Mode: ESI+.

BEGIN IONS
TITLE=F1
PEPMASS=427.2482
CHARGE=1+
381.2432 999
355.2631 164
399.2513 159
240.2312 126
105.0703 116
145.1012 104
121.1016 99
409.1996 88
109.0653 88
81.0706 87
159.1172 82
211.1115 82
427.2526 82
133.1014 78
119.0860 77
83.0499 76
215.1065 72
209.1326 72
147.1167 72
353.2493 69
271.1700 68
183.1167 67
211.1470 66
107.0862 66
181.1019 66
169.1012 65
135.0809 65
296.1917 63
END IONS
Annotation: Best ion formula, uncertain: C26H35O5+. It comes off at 514 s.
Peak assignments: 427.2526 = C26H35O5+ (precursor) | 381.2432 = C25H33O3+ | 355.2631 = C24H35O2+ | 353.2493 = C24H33O2+ | 271.1700 = C18H23O2+ | 215.1065 = C14H15O2+ | 211.1115 = C15H15O+ | 209.1326 = C16H17+ | 183.1167 = C14H15+ | 181.1019 = C14H13+ | 169.1012 = C13H13+ | 159.1172 = C12H15+ | 147.1167 = C11H15+ | 135.0809 = C9H11O+ | 133.1014 = C10H13+ | 121.1016 = C9H13+ | 119.0860 = C9H11+ | 109.0653 = C7H9O+ | 107.0862 = C8H11+ | 105.0703 = C8H9+ | 83.0499 = C5H7O+ | 81.0706 = C6H9+

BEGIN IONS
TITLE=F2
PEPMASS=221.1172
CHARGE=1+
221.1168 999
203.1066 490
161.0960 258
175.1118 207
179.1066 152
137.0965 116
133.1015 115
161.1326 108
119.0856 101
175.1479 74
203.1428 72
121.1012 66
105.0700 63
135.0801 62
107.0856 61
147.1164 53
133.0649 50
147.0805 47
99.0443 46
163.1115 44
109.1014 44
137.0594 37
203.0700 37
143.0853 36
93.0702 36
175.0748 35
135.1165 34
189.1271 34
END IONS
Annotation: Level 3: related to the [M+H]+ ion of Terrecyclic Acid, C=C1C(=O)CC2C3CCC(C(=O)O)C12CC3(C)C, with -C2H4 (-28.0313 Da). Ion C13H17O3+, neutral C13H16O3. The link is tentative. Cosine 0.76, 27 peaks. It comes off at 512 s.
Peak assignments: 221.1168 = C13H17O3+ (precursor) | 203.1066 = C13H15O2+ | 179.1066 = C11H15O2+ | 175.1118 = C12H15O+ | 175.0748 = C11H11O2+ | 161.0960 = C11H13O+ | 147.1164 = C11H15+ | 147.0805 = C10H11O+ | 143.0853 = C11H11+ | 137.0594 = C8H9O2+ | 135.1165 = C10H15+ | 133.1015 = C10H13+ | 133.0649 = C9H9O+ | 121.1012 = C9H13+ | 119.0856 = C9H11+ | 107.0856 = C8H11+ | 105.0700 = C8H9+ | 93.0702 = C7H9+

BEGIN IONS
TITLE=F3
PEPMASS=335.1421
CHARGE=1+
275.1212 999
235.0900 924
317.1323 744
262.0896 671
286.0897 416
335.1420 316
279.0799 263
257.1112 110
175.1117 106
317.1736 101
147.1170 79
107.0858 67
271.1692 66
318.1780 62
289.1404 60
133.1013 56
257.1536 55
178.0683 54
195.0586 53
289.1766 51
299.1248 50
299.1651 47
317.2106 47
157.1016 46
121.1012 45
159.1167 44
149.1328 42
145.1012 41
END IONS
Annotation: Ion C17H23N2O3S+; neutral C17H22N2O3S, RDBE 8; structure open. It comes off at 551 s.
Peak assignments: 335.1420 = C17H23N2O3S+ (precursor) | 317.1323 = C17H21N2O2S+ | 286.0897 = C16H16NO2S+ | 279.0799 = C13H15N2O3S+ | 275.1212 = C15H19N2OS+ | 262.0896 = C14H16NO2S+ | 257.1536 = C17H21O2+ | 257.1112 = C15H17N2S+ | 235.0900 = C12H15N2OS+ | 195.0586 = C9H11N2OS+ | 178.0683 = C10H12NS+ | 175.1117 = C12H15O+ | 159.1167 = C12H15+ | 157.1016 = C12H13+ | 149.1328 = C11H17+ | 147.1170 = C11H15+ | 133.1013 = C10H13+ | 121.1012 = C9H13+ | 107.0858 = C8H11+

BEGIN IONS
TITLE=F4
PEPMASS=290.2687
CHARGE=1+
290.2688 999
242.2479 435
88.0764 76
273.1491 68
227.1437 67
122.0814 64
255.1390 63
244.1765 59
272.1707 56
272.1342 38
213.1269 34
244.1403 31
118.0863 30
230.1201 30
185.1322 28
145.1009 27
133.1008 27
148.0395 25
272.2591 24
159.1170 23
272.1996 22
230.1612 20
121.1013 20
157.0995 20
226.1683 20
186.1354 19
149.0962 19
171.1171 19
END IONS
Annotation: Ion formula C16H36NO3+; adduct and structure open. It comes off at 533 s.
Peak assignments: 290.2688 = C16H36NO3+ (precursor) | 272.2591 = C16H34NO2+ | 242.2479 = C15H32NO+ | 133.1008 = C10H13+ | 122.0814 = C4H12NO3+ | 121.1013 = C9H13+ | 118.0863 = C5H12NO2+ | 88.0764 = C4H10NO+

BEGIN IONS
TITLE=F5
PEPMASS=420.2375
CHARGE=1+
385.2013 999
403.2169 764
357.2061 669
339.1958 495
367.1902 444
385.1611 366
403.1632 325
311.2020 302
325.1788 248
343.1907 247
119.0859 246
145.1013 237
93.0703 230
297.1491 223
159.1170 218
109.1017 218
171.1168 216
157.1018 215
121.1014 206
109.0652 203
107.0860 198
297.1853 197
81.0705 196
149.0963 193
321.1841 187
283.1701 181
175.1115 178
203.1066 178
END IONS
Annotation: Ion C23H34NO6+, likely [M+NH4]+ of C23H30O6; structure open. It comes off at 526 s.
Peak assignments: 385.2013 = C23H29O5+ | 367.1902 = C23H27O4+ | 357.2061 = C22H29O4+ | 343.1907 = C21H27O4+ | 339.1958 = C22H27O3+ | 311.2020 = C21H27O2+ | 297.1853 = C20H25O2+ | 283.1701 = C19H23O2+ | 203.1066 = C13H15O2+ | 175.1115 = C12H15O+ | 171.1168 = C13H15+ | 159.1170 = C12H15+ | 157.1018 = C12H13+ | 149.0963 = C10H13O+ | 121.1014 = C9H13+ | 119.0859 = C9H11+ | 109.1017 = C8H13+ | 109.0652 = C7H9O+ | 107.0860 = C8H11+ | 93.0703 = C7H9+ | 81.0705 = C6H9+

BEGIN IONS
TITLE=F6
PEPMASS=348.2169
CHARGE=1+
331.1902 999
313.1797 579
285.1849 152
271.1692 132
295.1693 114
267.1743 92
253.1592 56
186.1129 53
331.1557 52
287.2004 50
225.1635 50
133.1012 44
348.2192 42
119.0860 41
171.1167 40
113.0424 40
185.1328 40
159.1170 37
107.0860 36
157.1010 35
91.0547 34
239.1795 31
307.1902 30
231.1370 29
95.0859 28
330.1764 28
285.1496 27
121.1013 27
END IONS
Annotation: Level 3: related to the [M+NH4]+ ion of 11a-Hydroxy-4,4,9-trimethyl-9-vinyl-1,2,3,4,9,10,11,11a-octahydrodibenzo[c,e]oxepine-5,7-dione, C=CC1(C)C=C2C(=O)OC(=O)C3=C(CCCC3(C)C)C2(O)CC1, with +CH2 (+14.0157 Da). Formula C20H26O4, [M+NH4]+. The formula is firmer than the structure. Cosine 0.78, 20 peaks. It comes off at 557 s.
Peak assignments: 348.2192 = C20H30NO4+ (precursor) | 331.1902 = C20H27O4+ | 313.1797 = C20H25O3+ | 295.1693 = C20H23O2+ | 285.1849 = C19H25O2+ | 271.1692 = C18H23O2+ | 267.1743 = C19H23O+ | 253.1592 = C18H21O+ | 239.1795 = C18H23+ | 225.1635 = C17H21+ | 171.1167 = C13H15+ | 159.1170 = C12H15+ | 157.1010 = C12H13+ | 133.1012 = C10H13+ | 121.1013 = C9H13+ | 119.0860 = C9H11+ | 107.0860 = C8H11+

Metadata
Source given for the study: environmental samples
Acquired on: Q Exactive
Preparation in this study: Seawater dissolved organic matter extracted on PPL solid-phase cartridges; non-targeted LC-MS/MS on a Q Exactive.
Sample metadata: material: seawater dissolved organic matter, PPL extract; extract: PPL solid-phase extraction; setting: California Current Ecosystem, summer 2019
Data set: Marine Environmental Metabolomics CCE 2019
